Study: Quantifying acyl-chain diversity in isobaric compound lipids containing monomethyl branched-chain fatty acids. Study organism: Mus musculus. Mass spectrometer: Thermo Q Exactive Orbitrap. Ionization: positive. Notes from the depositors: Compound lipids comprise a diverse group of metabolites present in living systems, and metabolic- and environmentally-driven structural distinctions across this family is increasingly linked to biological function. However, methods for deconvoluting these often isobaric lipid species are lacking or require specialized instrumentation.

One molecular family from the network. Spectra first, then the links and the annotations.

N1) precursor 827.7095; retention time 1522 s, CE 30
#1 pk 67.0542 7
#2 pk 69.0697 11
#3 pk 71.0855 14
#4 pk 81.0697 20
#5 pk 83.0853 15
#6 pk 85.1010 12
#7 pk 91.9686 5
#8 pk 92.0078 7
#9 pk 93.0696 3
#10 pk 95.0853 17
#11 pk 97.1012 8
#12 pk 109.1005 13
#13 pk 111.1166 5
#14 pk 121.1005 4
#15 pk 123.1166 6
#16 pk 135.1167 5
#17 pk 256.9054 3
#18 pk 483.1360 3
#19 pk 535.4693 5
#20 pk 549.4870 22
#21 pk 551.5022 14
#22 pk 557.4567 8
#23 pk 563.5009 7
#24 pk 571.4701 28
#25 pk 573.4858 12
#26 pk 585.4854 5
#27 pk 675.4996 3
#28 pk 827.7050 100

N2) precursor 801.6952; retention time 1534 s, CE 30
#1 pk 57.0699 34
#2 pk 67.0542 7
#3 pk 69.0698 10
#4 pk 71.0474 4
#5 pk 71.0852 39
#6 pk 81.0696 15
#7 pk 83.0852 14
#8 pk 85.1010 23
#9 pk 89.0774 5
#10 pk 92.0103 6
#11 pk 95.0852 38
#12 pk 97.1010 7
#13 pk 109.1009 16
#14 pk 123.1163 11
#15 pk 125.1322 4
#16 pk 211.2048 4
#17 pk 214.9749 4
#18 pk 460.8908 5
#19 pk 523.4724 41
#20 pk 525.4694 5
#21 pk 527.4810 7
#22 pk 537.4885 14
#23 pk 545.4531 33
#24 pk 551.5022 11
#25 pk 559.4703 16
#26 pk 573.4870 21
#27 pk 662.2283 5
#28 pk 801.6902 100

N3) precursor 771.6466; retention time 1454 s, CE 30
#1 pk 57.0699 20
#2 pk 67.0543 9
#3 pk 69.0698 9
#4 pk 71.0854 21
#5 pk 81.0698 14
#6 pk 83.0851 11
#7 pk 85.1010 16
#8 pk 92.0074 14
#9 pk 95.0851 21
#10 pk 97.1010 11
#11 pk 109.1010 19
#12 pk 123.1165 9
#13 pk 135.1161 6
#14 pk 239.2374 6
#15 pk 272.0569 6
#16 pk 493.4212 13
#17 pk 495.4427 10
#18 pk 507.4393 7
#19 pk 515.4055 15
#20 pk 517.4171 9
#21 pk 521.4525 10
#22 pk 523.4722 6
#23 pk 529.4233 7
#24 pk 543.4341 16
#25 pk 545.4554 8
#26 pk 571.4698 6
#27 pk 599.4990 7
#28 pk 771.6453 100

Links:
N1 - N2: 26.0143 (+C2H2)
N2 - N3: 30.0486 (+C2H6)

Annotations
N1: C51H96NaO6+; most likely C51H96O6 as [M+Na]+. No structure assigned. Class: Glycerolipids.
N2: Best ion formula, uncertain: C49H94NaO6+.
N3: Best ion formula, uncertain: C47H88NaO6+.
